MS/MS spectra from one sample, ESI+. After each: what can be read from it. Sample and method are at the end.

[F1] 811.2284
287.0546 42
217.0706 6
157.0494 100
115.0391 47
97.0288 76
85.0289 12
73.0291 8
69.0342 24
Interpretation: Composition C36H43O21+; not identified further. Class: Flavonoids. Confidence 0.99. CE 27.5.
Peak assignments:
  287.0546 = C15H11O6+
  217.0706 = C9H13O6+
  157.0494 = C7H9O4+
  115.0391 = C5H7O3+
  97.0288 = C5H5O2+
  85.0289 = C4H5O2+
  73.0291 = C3H5O2+
  69.0342 = C4H5O+

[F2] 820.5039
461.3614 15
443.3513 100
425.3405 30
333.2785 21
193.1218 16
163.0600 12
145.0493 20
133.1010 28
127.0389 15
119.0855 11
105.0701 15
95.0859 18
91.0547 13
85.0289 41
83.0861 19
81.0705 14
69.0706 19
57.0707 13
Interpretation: Ion C41H74NO15+, likely [M+NH4]+ of C41H70O15; structure open. Confidence 0.95. CE 27.5.
Peak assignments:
  461.3614 = C29H49O4+
  443.3513 = C29H47O3+
  425.3405 = C29H45O2+
  333.2785 = C22H37O2+
  193.1218 = C12H17O2+
  163.0600 = C6H11O5+
  145.0493 = C6H9O4+
  133.1010 = C10H13+
  127.0389 = C6H7O3+
  119.0855 = C9H11+
  105.0701 = C8H9+
  95.0859 = C7H11+
  91.0547 = C7H7+
  85.0289 = C4H5O2+
  83.0861 = C6H11+
  81.0705 = C6H9+
  69.0706 = C5H9+
  57.0707 = C4H9+

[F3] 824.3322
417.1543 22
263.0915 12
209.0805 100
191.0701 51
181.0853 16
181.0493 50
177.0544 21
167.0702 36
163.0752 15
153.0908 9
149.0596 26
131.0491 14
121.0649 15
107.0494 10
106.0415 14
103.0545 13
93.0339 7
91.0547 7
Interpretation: Ion C39H54NO18+, likely [M+NH4]+ of C39H50O18; structure open. Class: Lignan glycosides. Confidence 0.94. CE 27.5.
Ranked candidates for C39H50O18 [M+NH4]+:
  9% COc1cc(C2OCC3C(c4cc(OC)c(OC(CO)C(O)c5cc(OC)c(OC6OC(CO)C(O)C(O)C6O)c(OC)c5)c(OC)c4)OCC23)cc(OC)c1O
  7% COc1cc(C(O)C(CO)Oc2c(OC)cc(C3OCC4C(c5cc(OC)c(OC6OC(CO)C(O)C(O)C6O)c(OC)c5)OCC34)cc2OC)cc(OC)c1O
  84% something else
Peak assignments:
  417.1543 = C22H25O8+
  263.0915 = C14H15O5+
  209.0805 = C11H13O4+
  191.0701 = C11H11O3+
  181.0853 = C10H13O3+
  181.0493 = C9H9O4+
  177.0544 = C10H9O3+
  167.0702 = C9H11O3+
  163.0752 = C10H11O2+
  153.0908 = C9H13O2+
  149.0596 = C9H9O2+
  131.0491 = C9H7O+
  121.0649 = C8H9O+
  107.0494 = C7H7O+
  106.0415 = C7H6O+•
  103.0545 = C8H7+
  93.0339 = C6H5O+
  91.0547 = C7H7+

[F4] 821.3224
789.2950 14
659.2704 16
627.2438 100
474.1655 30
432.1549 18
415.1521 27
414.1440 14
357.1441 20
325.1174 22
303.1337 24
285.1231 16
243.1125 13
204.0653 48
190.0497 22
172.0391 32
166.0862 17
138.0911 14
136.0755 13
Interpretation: Level 3: related to the [M+H]+ ion of Ep-PxB-5, C=CC1=C(C)C(=Cc2[nH]c(C3c4[nH]c(Cc5[nH]c(C=O)c(C)c5CCOC5OC(CO)C(O)C(O)C5O)c(C)c4C(=O)C3C(=O)OC)c(CCC(=O)O)c2C)NC1=O, with +O (+15.9949 Da). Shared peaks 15, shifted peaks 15. Ion C41H49N4O14+, neutral C41H48N4O14. The scaffold is a hypothesis. CE 27.5.
Peak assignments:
  789.2950 = C40H45N4O13+ loss of CH4O
  474.1655 = C26H24N3O6+
  432.1549 = C24H22N3O5+
  415.1521 = C21H23N2O7+
  414.1440 = C24H20N3O4+
  357.1441 = C19H21N2O5+
  325.1174 = C18H17N2O4+
  303.1337 = C16H19N2O4+
  285.1231 = C16H17N2O3+
  243.1125 = C14H15N2O2+
  204.0653 = C11H10NO3+
  190.0497 = C10H8NO3+
  166.0862 = C9H12NO2+
  138.0911 = C8H12NO+
  136.0755 = C8H10NO+

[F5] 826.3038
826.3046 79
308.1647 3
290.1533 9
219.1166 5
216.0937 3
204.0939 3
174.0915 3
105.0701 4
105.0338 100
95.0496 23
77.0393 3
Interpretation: Unassigned. CE 27.5.

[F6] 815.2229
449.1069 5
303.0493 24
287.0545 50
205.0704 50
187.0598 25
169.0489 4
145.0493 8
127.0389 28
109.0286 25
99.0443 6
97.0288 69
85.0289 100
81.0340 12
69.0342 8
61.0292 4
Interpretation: Ion C35H43O22+, likely [M+H]+ of C35H42O22; structure open. Class: Flavonoids. Confidence 0.90. CE 27.5.
Peak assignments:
  449.1069 = C21H21O11+
  303.0493 = C15H11O7+
  287.0545 = C15H11O6+
  205.0704 = C8H13O6+
  187.0598 = C8H11O5+
  145.0493 = C6H9O4+
  127.0389 = C6H7O3+
  109.0286 = C6H5O2+
  99.0443 = C5H7O2+
  97.0288 = C5H5O2+
  85.0289 = C4H5O2+
  81.0340 = C5H5O+
  69.0342 = C4H5O+

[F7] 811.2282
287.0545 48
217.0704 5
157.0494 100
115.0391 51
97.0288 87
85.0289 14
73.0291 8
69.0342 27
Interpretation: Composition C36H43O21+; not identified further. Class: Flavonoids. Confidence 0.99. CE 27.5.
Peak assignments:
  287.0545 = C15H11O6+
  217.0704 = C9H13O6+
  157.0494 = C7H9O4+
  115.0391 = C5H7O3+
  97.0288 = C5H5O2+
  85.0289 = C4H5O2+
  73.0291 = C3H5O2+
  69.0342 = C4H5O+

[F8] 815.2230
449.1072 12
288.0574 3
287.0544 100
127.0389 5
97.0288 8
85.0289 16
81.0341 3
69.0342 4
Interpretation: Ion C35H43O22+, likely [M+H]+ of C35H42O22; structure open. Class: Flavonoids. Confidence 0.93. CE 27.5.
Ranked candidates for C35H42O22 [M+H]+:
  9% CC(=O)OCC1OC(OC2C(Oc3c(-c4ccc(O)cc4)oc4cc(OC5OC(CO)C(O)C(O)C5O)cc(O)c4c3=O)OC(CO)C(O)C2O)C(O)C(O)C1O
  5% CC(=O)OCC1OC(Oc2c(-c3ccc(O)cc3)oc3cc(OC4OC(CO)C(O)C(O)C4O)cc(O)c3c2=O)C(OC2OC(CO)C(O)C(O)C2O)C(O)C1O
  86% something else
Peak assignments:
  449.1072 = C21H21O11+
  287.0544 = C15H11O6+
  127.0389 = C6H7O3+
  97.0288 = C5H5O2+
  85.0289 = C4H5O2+
  69.0342 = C4H5O+

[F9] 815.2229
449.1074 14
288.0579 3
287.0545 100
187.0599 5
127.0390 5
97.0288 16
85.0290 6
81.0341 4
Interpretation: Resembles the [M+H]+ spectrum of Kaempferol 3-sophoroside-7-glucoside (O=c1c(OC2OC(CO)C(O)C(O)C2OC2OC(CO)C(O)C(O)C2O)c(-c2ccc(O)cc2)oc2cc(OC3OC(CO)C(O)C(O)C3O)cc(O)c12, m/z 773.2135); the precursor differs by +C2H2O. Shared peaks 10, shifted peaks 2. Ion C35H43O22+, neutral C35H42O22. CE 27.5.
Peak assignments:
  449.1074 = C21H21O11+
  287.0545 = C15H11O6+
  187.0599 = C8H11O5+
  127.0390 = C6H7O3+
  97.0288 = C5H5O2+
  85.0290 = C4H5O2+
  81.0341 = C5H5O+

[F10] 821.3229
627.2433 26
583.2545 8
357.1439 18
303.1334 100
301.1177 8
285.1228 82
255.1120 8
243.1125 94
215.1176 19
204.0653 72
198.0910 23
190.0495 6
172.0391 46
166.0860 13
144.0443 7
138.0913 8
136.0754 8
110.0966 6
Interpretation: Ion C41H49N4O14+, likely [M+H]+ of C41H48N4O14; structure open. Class: Tetrapyrroles and derivatives. Confidence 0.95. CE 27.5.
Peak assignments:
  357.1439 = C19H21N2O5+
  303.1334 = C16H19N2O4+
  301.1177 = C16H17N2O4+
  285.1228 = C16H17N2O3+
  255.1120 = C15H15N2O2+
  243.1125 = C14H15N2O2+
  215.1176 = C13H15N2O+
  204.0653 = C11H10NO3+
  198.0910 = C13H12NO+
  190.0495 = C10H8NO3+
  172.0391 = C10H6NO2+
  166.0860 = C9H12NO2+
  144.0443 = C9H6NO+
  138.0913 = C8H12NO+
  136.0754 = C8H10NO+
  110.0966 = C7H12N+

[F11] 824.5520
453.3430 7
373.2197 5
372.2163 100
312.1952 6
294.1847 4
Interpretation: No confident match or formula. CE 27.5.

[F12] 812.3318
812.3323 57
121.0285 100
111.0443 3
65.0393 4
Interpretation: No annotation. CE 27.5.

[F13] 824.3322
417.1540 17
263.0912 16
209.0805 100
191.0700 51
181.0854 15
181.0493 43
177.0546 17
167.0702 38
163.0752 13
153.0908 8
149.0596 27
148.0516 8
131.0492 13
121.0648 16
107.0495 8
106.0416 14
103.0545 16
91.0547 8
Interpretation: Ion C39H54NO18+, likely [M+NH4]+ of C39H50O18; structure open. Class: Lignan glycosides. Confidence 0.99. CE 27.5.
Peak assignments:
  417.1540 = C22H25O8+
  263.0912 = C14H15O5+
  209.0805 = C11H13O4+
  191.0700 = C11H11O3+
  181.0854 = C10H13O3+
  181.0493 = C9H9O4+
  177.0546 = C10H9O3+
  167.0702 = C9H11O3+
  163.0752 = C10H11O2+
  153.0908 = C9H13O2+
  149.0596 = C9H9O2+
  131.0492 = C9H7O+
  121.0648 = C8H9O+
  107.0495 = C7H7O+
  106.0416 = C7H6O+•
  103.0545 = C8H7+
  91.0547 = C7H7+

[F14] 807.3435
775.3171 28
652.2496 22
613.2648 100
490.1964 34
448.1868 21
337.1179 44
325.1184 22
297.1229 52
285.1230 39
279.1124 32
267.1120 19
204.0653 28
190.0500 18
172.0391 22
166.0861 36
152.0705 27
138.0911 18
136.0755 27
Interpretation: Ion C41H51N4O13+, likely [M+H]+ of C41H50N4O13; structure open. Class: Tetrapyrroles and derivatives. Confidence 0.98. CE 27.5.
Ranked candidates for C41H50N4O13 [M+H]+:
  47% C=CC1=C(C)C(Cc2[nH]c(C3c4[nH]c(Cc5[nH]c(C=O)c(C)c5CCOC5OC(CO)C(O)C(O)C5O)c(C)c4C(=O)C3C(=O)OC)c(CCC(=O)O)c2C)NC1=O
  53% something else
Peak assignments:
  775.3171 = C40H47N4O12+ loss of CH4O
  652.2496 = C33H38N3O11+
  490.1964 = C27H28N3O6+
  448.1868 = C25H26N3O5+
  337.1179 = C19H17N2O4+
  325.1184 = C18H17N2O4+
  297.1229 = C17H17N2O3+
  285.1230 = C16H17N2O3+
  279.1124 = C17H15N2O2+
  267.1120 = C16H15N2O2+
  204.0653 = C11H10NO3+
  190.0500 = C10H8NO3+
  172.0391 = C10H6NO2+
  166.0861 = C9H12NO2+
  152.0705 = C8H10NO2+
  138.0911 = C8H12NO+
  136.0755 = C8H10NO+

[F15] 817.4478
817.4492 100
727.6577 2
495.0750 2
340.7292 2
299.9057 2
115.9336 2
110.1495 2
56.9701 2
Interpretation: Not annotated. CE 27.5.

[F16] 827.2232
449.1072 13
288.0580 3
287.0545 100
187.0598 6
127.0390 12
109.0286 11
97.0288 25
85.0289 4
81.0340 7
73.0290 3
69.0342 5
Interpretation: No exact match. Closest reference: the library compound, CC(=O)OCC1OC(Oc2c(-c3ccc(O)cc3)oc3cc(OC4OC(CO)C(O)C(O)C4O)cc(O)c3c2=O)C(OC2OC(C)C(O)C(O)C2O)C(O)C1O ([M+H]+ 799.2291), shifted by +27.9949 (+CO). (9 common, 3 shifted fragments) Formula C36H42O22, [M+H]+. The formula is firmer than the structure. CE 27.5.
Peak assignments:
  449.1072 = C21H21O11+
  287.0545 = C15H11O6+
  187.0598 = C8H11O5+
  127.0390 = C6H7O3+
  109.0286 = C6H5O2+
  97.0288 = C5H5O2+
  85.0289 = C4H5O2+
  81.0340 = C5H5O+
  69.0342 = C4H5O+

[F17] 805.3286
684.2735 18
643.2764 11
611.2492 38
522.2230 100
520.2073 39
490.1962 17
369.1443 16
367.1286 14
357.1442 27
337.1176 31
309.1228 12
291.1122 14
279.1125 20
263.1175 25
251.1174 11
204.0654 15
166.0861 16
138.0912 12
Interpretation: Ion C41H49N4O13+, likely [M+H]+ of C41H48N4O13; structure open. Class: Tetrapyrroles and derivatives. Confidence 0.93. CE 27.5.
Peak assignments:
  643.2764 = C35H39N4O8+
  522.2230 = C28H32N3O7+
  520.2073 = C28H30N3O7+
  490.1962 = C27H28N3O6+
  369.1443 = C20H21N2O5+
  367.1286 = C20H19N2O5+
  357.1442 = C19H21N2O5+
  337.1176 = C19H17N2O4+
  309.1228 = C18H17N2O3+
  291.1122 = C18H15N2O2+
  279.1125 = C17H15N2O2+
  263.1175 = C17H15N2O+
  251.1174 = C16H15N2O+
  204.0654 = C11H10NO3+
  166.0861 = C9H12NO2+
  138.0912 = C8H12NO+

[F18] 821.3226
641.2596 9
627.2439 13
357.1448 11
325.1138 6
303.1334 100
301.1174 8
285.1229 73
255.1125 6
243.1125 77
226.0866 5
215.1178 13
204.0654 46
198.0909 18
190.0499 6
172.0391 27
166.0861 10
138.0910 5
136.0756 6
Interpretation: Ion C41H49N4O14+, likely [M+H]+ of C41H48N4O14; structure open. Class: Tetrapyrroles and derivatives. Confidence 0.95. CE 27.5.
Peak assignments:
  357.1448 = C19H21N2O5+
  303.1334 = C16H19N2O4+
  301.1174 = C16H17N2O4+
  285.1229 = C16H17N2O3+
  255.1125 = C15H15N2O2+
  243.1125 = C14H15N2O2+
  226.0866 = C14H12NO2+
  215.1178 = C13H15N2O+
  204.0654 = C11H10NO3+
  198.0909 = C13H12NO+
  190.0499 = C10H8NO3+
  172.0391 = C10H6NO2+
  166.0861 = C9H12NO2+
  138.0910 = C8H12NO+
  136.0756 = C8H10NO+

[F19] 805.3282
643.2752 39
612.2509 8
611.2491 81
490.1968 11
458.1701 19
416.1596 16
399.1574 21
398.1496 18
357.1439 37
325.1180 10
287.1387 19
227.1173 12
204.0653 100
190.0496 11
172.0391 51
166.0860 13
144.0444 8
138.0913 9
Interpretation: Tentative: Ep-PxB-5 (C41H48N4O13, [M+H]+), O=C1NC(=Cc2[nH]c(C3c4[nH]c(Cc5[nH]c(C=O)c(C)c5CCOC5OC(CO)C(O)C(O)C5O)c(C)c4C(=O)C3C(=O)OC)c(CCC(=O)O)c2C)C(C)=C1C=C, or a close isomer. CE 27.5.
Peak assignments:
  490.1968 = C27H28N3O6+
  458.1701 = C26H24N3O5+
  416.1596 = C24H22N3O4+
  399.1574 = C24H21N3O3+•
  398.1496 = C24H20N3O3+
  357.1439 = C19H21N2O5+
  325.1180 = C18H17N2O4+
  287.1387 = C16H19N2O3+
  227.1173 = C14H15N2O+
  204.0653 = C11H10NO3+
  190.0496 = C10H8NO3+
  166.0860 = C9H12NO2+
  138.0913 = C8H12NO+

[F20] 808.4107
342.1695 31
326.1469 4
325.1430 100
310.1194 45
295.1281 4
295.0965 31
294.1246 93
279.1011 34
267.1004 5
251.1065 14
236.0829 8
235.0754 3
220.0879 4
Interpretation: No annotation. CE 27.5.

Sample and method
Study organism: Aconitum carmichaelii
Acquired on: Q Exactive
Data set: Reference metabolome of Aconitum carmichaelii, several tissues, redundant spectra removed
